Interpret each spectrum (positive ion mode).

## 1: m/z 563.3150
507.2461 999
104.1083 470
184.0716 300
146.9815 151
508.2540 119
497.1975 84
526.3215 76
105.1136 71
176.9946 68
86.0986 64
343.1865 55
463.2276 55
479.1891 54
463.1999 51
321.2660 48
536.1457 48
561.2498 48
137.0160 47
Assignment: Unassigned. Observed at 402 s.

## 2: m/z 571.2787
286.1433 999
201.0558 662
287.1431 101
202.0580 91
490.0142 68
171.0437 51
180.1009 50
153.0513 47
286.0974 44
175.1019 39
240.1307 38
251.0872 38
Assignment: Ion formula C34H39N2O6+; adduct and structure open. (p = 1.00). Observed at 321 s.
Peaks: m/z 153.0513 C3H9N2O5+; m/z 171.0437 C11H7O2+; m/z 201.0558 C12H9O3+; m/z 287.1431 C21H19O+

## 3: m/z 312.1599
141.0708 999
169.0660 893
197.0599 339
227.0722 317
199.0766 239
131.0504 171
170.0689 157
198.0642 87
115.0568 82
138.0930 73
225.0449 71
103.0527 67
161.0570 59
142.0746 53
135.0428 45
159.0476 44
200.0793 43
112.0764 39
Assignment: Ion formula C19H22NO3+; adduct and structure open. (p = 1.00). Observed at 373 s.
Peaks: m/z 131.0504 C9H7O+; m/z 138.0930 C8H12NO+; m/z 141.0708 C11H9+; m/z 169.0660 C12H9O+; m/z 197.0599 C13H9O2+; m/z 199.0766 C13H11O2+; m/z 227.0722 C14H11O3+

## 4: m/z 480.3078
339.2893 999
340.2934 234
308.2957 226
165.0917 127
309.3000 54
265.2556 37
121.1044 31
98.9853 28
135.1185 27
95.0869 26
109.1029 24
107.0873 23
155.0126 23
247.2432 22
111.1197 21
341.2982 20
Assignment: Fragments are those of a lysophosphatidylethanolamine. Mass fits LPE 18:1, C23H46NO7P, as [M+H]+. Observed at 441 s.
Peaks: m/z 165.0917 C10H13O2+; m/z 308.2957 C20H38NO+; m/z 339.2893 C21H39O3+

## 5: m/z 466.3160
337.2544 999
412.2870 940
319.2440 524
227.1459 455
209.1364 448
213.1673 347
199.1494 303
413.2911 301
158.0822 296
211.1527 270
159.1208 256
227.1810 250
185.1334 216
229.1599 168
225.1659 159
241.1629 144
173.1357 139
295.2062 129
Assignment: [M+H]+ of C26H43NO6. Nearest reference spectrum glycocholic acid, CC(CCC(=O)NCC(=O)O)C1CCC2C3C(O)CC4CC(O)CCC4(C)C3CC(O)C12C; the fit is partial, so an isomer is as likely. Observed at 239 s.
Peaks: m/z 158.0822 C7H12NO3+; m/z 185.1334 C14H17+; m/z 199.1494 C15H19+; m/z 225.1659 C17H21+; m/z 227.1459 C16H19O+; m/z 227.1810 C17H23+; m/z 229.1599 C16H21O+; m/z 319.2440 C24H31+; m/z 337.2544 C24H33O+; m/z 412.2870 C26H38NO3+

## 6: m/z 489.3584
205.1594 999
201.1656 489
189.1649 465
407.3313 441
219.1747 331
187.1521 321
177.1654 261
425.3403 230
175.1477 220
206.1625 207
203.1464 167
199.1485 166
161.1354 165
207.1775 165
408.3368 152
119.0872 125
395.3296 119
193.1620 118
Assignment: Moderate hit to euscaphic acid, CC1CCC2(C(=O)O)CCC3(C)C(=CCC4C5(C)CC(O)C(O)C(C)(C)C5CCC43C)C2C1(C)O; C30H48O5 as [M+H]+. The formula is firmer than the structure. The spectrum does not separate it from arjunic acid (CC1(C)CCC2(C(=O)O)CCC3(C)C(=CCC4C5(C)CC(O)C(O)C(C)(C)C5CCC43C)C2C1O). Observed at 305 s.
Peaks: m/z 119.0872 C9H11+; m/z 175.1477 C13H19+; m/z 177.1654 C13H21+; m/z 189.1649 C14H21+; m/z 199.1485 C15H19+; m/z 201.1656 C15H21+; m/z 205.1594 C14H21O+; m/z 219.1747 C15H23O+; m/z 407.3313 C29H43O+

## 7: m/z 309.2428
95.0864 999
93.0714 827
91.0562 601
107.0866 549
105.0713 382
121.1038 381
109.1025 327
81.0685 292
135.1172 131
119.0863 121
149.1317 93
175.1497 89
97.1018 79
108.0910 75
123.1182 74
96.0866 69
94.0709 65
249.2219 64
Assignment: Ion formula C19H33O3+; adduct and structure open. (p = 0.99). Observed at 418 s.
Peaks: m/z 93.0714 C7H9+; m/z 95.0864 C7H11+; m/z 97.1018 C7H13+; m/z 105.0713 C8H9+; m/z 107.0866 C8H11+; m/z 109.1025 C8H13+; m/z 119.0863 C9H11+; m/z 123.1182 C9H15+; m/z 135.1172 C10H15+; m/z 175.1497 C13H19+; m/z 249.2219 C17H29O+

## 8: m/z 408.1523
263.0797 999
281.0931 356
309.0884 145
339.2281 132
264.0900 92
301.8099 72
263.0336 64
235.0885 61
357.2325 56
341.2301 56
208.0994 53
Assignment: Ion C22H22N3O5+, likely [M+H]+ of C22H21N3O5; structure open. (p = 0.92). Observed at 273 s.
Peaks: m/z 208.0994 C11H14NO3+; m/z 235.0885 C15H11N2O+; m/z 263.0797 C13H13NO5+•; m/z 281.0931 C16H13N2O3+; m/z 309.0884 C17H13N2O4+
Candidates for C22H21N3O5 [M+H]+, with the chance of each: 23% CC(C)C(NC(=O)c1cc2c([nH]c3ccccc32)c(-c2ccc(CO)o2)n1)C(=O)O (in silico); 77% something else

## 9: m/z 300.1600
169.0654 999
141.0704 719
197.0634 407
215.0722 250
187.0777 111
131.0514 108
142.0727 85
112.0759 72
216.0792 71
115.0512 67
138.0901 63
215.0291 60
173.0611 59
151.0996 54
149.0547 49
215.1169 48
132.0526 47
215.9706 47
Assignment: Ion formula C18H22NO3+; adduct and structure open. (p = 1.00). Observed at 241 s.
Peaks: m/z 112.0759 C6H10NO+; m/z 141.0704 C11H9+; m/z 169.0654 C12H9O+; m/z 173.0611 C11H9O2+; m/z 187.0777 C12H11O2+; m/z 215.0722 C13H11O3+

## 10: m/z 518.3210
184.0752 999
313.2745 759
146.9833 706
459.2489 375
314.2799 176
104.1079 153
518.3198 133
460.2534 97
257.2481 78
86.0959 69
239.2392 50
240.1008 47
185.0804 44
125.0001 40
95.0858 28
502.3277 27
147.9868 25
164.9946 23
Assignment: Ion formula C24H50NNaO7P+; adduct and structure open. (p = 1.00). Observed at 408 s.
Peaks: m/z 86.0959 C5H12N+; m/z 104.1079 C5H14NO+; m/z 146.9833 C2H5NaO4P+; m/z 239.2392 C16H31O+; m/z 257.2481 C16H33O2+; m/z 313.2745 C19H37O3+; m/z 459.2489 C21H41NaO7P+; m/z 518.3198 precursor

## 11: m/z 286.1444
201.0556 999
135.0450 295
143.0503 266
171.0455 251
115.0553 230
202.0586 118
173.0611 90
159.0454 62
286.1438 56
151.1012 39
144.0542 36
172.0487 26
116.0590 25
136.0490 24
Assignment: [M+H]+ of Piperine (C17H19NO3); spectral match. O=C(C=CC=Cc1ccc2c(c1)OCO2)N1CCCCC1. Observed at 313 s.
Peaks: m/z 115.0553 C9H7+; m/z 135.0450 C8H7O2+; m/z 143.0503 C10H7O+; m/z 159.0454 C10H7O2+; m/z 171.0455 C11H7O2+; m/z 173.0611 C11H9O2+ (*C=CC=Cc1ccc2c(c1)OCO2); m/z 201.0556 C12H9O3+ (*C(=O)C=CC=Cc1ccc2c(c1)OCO2); m/z 286.1438 precursor

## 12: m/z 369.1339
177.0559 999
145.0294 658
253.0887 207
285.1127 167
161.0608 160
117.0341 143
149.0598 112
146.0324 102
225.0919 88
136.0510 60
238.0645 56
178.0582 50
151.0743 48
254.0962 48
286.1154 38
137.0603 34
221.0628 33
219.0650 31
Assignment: [M+H]+, C21H20O6, COc1cc(C=CC(=O)CC(=O)C=Cc2ccc(O)c(OC)c2)ccc1O, curcumin [level 2] The isomer COc1ccc(C=CC(=O)CC(=O)C=Cc2cccc(O)c2OC)cc1O fits about as well. Observed at 322 s.
Peaks: m/z 117.0341 C8H5O+; m/z 137.0603 C8H9O2+; m/z 145.0294 C9H5O2+; m/z 149.0598 C9H9O2+; m/z 161.0608 C10H9O2+; m/z 177.0559 C10H9O3+; m/z 219.0650 C12H11O4+; m/z 225.0919 C15H13O2+; m/z 253.0887 C16H13O3+; m/z 285.1127 C17H17O4+

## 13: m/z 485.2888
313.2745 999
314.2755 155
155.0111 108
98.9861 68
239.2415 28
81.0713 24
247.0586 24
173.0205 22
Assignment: [M+H]+ of LPG 16:0, C22H45O9P; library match, given at the level the spectrum supports. Observed at 429 s.
Peaks: m/z 155.0111 C3H8O5P+; m/z 247.0586 C6H16O8P+; m/z 313.2745 C19H37O3+

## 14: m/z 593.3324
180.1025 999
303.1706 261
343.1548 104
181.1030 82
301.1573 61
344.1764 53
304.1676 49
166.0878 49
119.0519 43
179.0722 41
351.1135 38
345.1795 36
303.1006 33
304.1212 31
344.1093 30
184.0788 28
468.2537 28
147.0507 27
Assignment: Ion C33H45N4O6+, likely [M+H]+ of C33H44N4O6; structure open. Likely class: Tetrapyrroles and derivatives. (p = 0.94). Observed at 296 s.
Peaks: m/z 166.0878 C9H12NO2+; m/z 179.0722 C10H11O3+; m/z 180.1025 C10H14NO2+; m/z 301.1573 C17H21N2O3+; m/z 303.1706 C17H23N2O3+; m/z 304.1676 C16H22N3O3+; m/z 344.1764 C22H22N3O+
Candidates for C33H44N4O6 [M+H]+, with the chance of each: 60% Urobilinogen, CCC1=C(C)C(Cc2[nH]c(Cc3[nH]c(CC4NC(=O)C(C)=C4CC)c(C)c3CCC(=O)O)c(CCC(=O)O)c2C)NC1=O; 6% CCC1=C(C)C(Cc2[nH]c(Cc3[nH]c(CC4NC(=O)C(CC)=C4C)c(C)c3CCC(=O)O)c(CCC(=O)O)c2C)NC1=O; 34% something else

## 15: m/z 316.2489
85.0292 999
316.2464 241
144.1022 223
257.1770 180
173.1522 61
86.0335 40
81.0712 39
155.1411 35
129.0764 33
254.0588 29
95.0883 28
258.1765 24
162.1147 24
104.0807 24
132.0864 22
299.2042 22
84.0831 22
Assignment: CAR 10:0, C17H33NO4, [M+H]+; acylcarnitine by its class-specific fragments. Observed at 256 s.
Peaks: m/z 85.0292 C4H5O2+; m/z 144.1022 C7H14NO2+; m/z 257.1770 C14H25O4+; m/z 316.2464 precursor

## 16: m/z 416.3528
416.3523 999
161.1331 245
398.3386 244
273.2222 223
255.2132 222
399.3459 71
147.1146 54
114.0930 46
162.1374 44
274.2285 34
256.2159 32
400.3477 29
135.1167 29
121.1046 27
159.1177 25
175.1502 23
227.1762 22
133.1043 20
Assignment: [M+H]+ of C27H45NO2: Tomatidine, CC1CCC2(NC1)OC1CC3C4CCC5CC(O)CCC5(C)C4CCC3(C)C1C2C, or an isomer much like it. (p = 0.96). Observed at 267 s.
Peaks: m/z 114.0930 C6H12NO+; m/z 135.1167 C10H15+; m/z 159.1177 C12H15+; m/z 161.1331 C12H17+; m/z 175.1502 C13H19+; m/z 255.2132 C19H27+; m/z 273.2222 C19H29O+; m/z 416.3523 precursor
Candidates for C27H45NO2 [M+H]+, with the chance of each: 46% Tomatidine, CC1CCC2(NC1)OC1CC3C4CCC5CC(O)CCC5(C)C4CCC3(C)C1C2C; 54% something else

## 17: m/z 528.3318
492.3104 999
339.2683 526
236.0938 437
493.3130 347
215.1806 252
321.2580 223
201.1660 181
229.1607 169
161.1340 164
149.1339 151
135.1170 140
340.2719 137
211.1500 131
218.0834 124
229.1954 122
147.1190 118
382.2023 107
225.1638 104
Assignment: Ion C31H46NO6+, likely [M+H]+ of C31H45NO6; structure open. (p = 0.98). Observed at 384 s.
Peaks: m/z 135.1170 C10H15+; m/z 149.1339 C11H17+; m/z 161.1340 C12H17+; m/z 201.1660 C15H21+; m/z 211.1500 C16H19+; m/z 215.1806 C16H23+; m/z 218.0834 C12H12NO3+; m/z 225.1638 C17H21+; m/z 229.1607 C16H21O+; m/z 229.1954 C17H25+; m/z 236.0938 C12H14NO4+; m/z 321.2580 C24H33+; m/z 339.2683 C24H35O+; m/z 382.2023 C23H28NO4+; m/z 492.3104 C31H42NO4+
Candidates for C31H45NO6 [M+H]+, with the chance of each: 18% CC(CCC(=O)Nc1ccc(O)c(C(=O)O)c1)C1CCC2C3CCC4CC(O)CCC4(C)C3CC(O)C12C (in silico); 6% CC(CCC(=O)Nc1ccc(O)c(C(=O)O)c1)C1CCC2C3C(O)CC4CC(O)CCC4(C)C3CCC12C; 76% something else

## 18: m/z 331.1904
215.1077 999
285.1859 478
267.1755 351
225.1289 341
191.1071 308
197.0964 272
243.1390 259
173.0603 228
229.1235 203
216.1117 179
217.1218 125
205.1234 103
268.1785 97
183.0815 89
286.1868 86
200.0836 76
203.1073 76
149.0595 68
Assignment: C20H26O4, seen as [M+H]+. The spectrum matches carnosol, CC(C)c1cc2c(c(O)c1O)C13CCCC(C)(C)C1CC2OC3=O (MSI level 2). Observed at 377 s.
Peaks: m/z 149.0595 C9H9O2+; m/z 173.0603 C11H9O2+; m/z 183.0815 C13H11O+; m/z 191.1071 C12H15O2+; m/z 197.0964 C14H13O+; m/z 203.1073 C13H15O2+; m/z 205.1234 C13H17O2+; m/z 215.1077 C14H15O2+; m/z 217.1218 C14H17O2+; m/z 225.1289 C16H17O+; m/z 229.1235 C15H17O2+; m/z 243.1390 C16H19O2+; m/z 267.1755 C19H23O+; m/z 285.1859 C19H25O2+

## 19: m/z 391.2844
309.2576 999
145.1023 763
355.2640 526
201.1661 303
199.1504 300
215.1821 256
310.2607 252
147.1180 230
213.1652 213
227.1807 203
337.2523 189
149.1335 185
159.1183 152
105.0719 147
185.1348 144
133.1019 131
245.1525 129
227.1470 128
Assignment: C24H38O4, seen as [M+H]+. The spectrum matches 12-Ketolithocholic acid, CC(CCC(=O)O)C1CCC2C3CCC4CC(O)CCC4(C)C3CC(=O)C12C (MSI level 2). Observed at 327 s.
Peaks: m/z 133.1019 C10H13+; m/z 145.1023 C11H13+; m/z 147.1180 C11H15+; m/z 149.1335 C11H17+; m/z 159.1183 C12H15+; m/z 185.1348 C14H17+; m/z 199.1504 C15H19+; m/z 201.1661 C15H21+; m/z 213.1652 C16H21+; m/z 215.1821 C16H23+; m/z 227.1807 C17H23+; m/z 309.2576 C23H33+; m/z 337.2523 C24H33O+; m/z 355.2640 C24H35O2+

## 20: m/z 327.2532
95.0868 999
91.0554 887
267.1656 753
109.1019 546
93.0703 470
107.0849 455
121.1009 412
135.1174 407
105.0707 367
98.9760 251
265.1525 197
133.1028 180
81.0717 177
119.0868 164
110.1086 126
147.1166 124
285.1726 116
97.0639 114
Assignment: Ion formula C19H35O4+; adduct and structure open. (p = 1.00). Observed at 419 s.
Peaks: m/z 91.0554 C7H7+; m/z 93.0703 C7H9+; m/z 95.0868 C7H11+; m/z 105.0707 C8H9+; m/z 107.0849 C8H11+; m/z 109.1019 C8H13+; m/z 119.0868 C9H11+; m/z 121.1009 C9H13+; m/z 133.1028 C10H13+; m/z 135.1174 C10H15+; m/z 147.1166 C11H15+

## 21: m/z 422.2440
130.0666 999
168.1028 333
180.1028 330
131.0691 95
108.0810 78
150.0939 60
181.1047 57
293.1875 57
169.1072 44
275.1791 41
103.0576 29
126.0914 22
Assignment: Ion C25H32N3O3+, likely [M+H]+ of C25H31N3O3; structure open. (p = 0.90). Observed at 271 s.
Peaks: m/z 108.0810 C7H10N+; m/z 130.0666 C9H8N+; m/z 168.1028 C9H14NO2+; m/z 180.1028 C10H14NO2+; m/z 275.1791 C21H23+; m/z 293.1875 C16H25N2O3+

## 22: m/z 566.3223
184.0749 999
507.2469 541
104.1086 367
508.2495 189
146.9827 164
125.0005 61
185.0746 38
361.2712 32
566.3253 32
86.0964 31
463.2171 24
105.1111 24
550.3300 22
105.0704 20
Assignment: Ion formula C28H50NNaO7P+; adduct and structure open. Likely class: Glycerophospholipids. (p = 1.00). Observed at 401 s.
Peaks: m/z 104.1086 C5H14NO+; m/z 146.9827 C2H5NaO4P+; m/z 566.3253 precursor

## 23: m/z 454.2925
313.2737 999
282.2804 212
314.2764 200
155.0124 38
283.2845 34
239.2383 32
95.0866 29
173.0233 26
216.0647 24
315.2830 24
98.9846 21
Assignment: [M+H]+ of LPE 16:0, C21H44NO7P (rule-based lipid annotation). Branching and the place of the chain on the backbone are not determined. Observed at 418 s.
Peaks: m/z 282.2804 C18H36NO+; m/z 313.2737 C19H37O3+

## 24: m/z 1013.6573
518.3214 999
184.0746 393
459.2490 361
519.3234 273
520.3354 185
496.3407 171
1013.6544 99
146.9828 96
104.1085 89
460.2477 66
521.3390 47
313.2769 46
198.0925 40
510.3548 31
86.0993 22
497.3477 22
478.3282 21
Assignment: Ion formula C48H100N2NaO14P2+; adduct and structure open. Likely class: Glycerophospholipids. (p = 0.99). Observed at 410 s.
Peaks: m/z 104.1085 C5H14NO+; m/z 146.9828 C2H5NaO4P+

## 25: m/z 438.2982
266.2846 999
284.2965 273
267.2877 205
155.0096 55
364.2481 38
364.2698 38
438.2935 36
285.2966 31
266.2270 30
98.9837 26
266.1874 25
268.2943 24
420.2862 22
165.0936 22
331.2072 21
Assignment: Tentative: LPE O-16:1 (C21H44NO6P, [M+H]+). Observed at 442 s.
Peaks: m/z 98.9837 H4O4P+; m/z 266.2846 C18H36N+; m/z 284.2965 C18H38NO+

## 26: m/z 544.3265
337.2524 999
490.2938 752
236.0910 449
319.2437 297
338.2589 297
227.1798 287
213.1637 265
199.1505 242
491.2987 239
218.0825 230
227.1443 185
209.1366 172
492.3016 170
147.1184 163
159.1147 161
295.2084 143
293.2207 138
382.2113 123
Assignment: Ion C31H46NO7+, likely [M+H]+ of C31H45NO7; structure open. Likely class: Steroids and steroid derivatives. (p = 0.93). Observed at 304 s.
Peaks: m/z 147.1184 C11H15+; m/z 199.1505 C15H19+; m/z 213.1637 C16H21+; m/z 218.0825 C12H12NO3+; m/z 227.1443 C16H19O+; m/z 227.1798 C17H23+; m/z 295.2084 C21H27O+; m/z 319.2437 C24H31+; m/z 337.2524 C24H33O+; m/z 490.2938 C28H42O7+•; m/z 492.3016 C27H42NO7+
Candidates for C31H45NO7 [M+H]+, with the chance of each: 19% CC(CCC(=O)Nc1ccc(O)c(C(=O)O)c1)C1CCC2C3C(O)CC4CC(O)CCC4(C)C3CC(O)C12C (in silico); 81% something else

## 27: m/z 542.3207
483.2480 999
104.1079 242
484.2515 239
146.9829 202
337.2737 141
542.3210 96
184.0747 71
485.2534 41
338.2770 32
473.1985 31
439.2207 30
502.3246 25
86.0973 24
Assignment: Ion C26H50NNaO7P+, likely [M+Na]+ of C26H50NO7P; structure open. (p = 0.99). Observed at 396 s.
Peaks: m/z 104.1079 C5H14NO+; m/z 146.9829 C2H5NaO4P+; m/z 483.2480 C23H41NaO7P+; m/z 542.3210 precursor

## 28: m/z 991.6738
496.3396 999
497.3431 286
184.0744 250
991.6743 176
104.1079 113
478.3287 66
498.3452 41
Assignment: Ion formula C48H101N2O14P2+; adduct and structure open. (p = 0.98). Observed at 424 s.
Peaks: m/z 104.1079 C5H14NO+; m/z 184.0744 C5H15NO4P+; m/z 991.6743 precursor

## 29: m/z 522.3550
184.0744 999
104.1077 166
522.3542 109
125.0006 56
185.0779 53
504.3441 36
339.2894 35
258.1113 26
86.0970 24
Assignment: Level 3: LPC 18:1 | C26H52NO7P | [M+H]+. Observed at 448 s.
Peaks: m/z 104.1077 C5H14NO+; m/z 125.0006 C2H6O4P+; m/z 184.0744 C5H15NO4P+; m/z 522.3542 precursor

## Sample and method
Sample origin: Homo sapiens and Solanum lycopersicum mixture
Mass spectrometer: maXis
Serum percent: 75
Extract: 70/30 methanol/water, SPE Oasis HLB
Material: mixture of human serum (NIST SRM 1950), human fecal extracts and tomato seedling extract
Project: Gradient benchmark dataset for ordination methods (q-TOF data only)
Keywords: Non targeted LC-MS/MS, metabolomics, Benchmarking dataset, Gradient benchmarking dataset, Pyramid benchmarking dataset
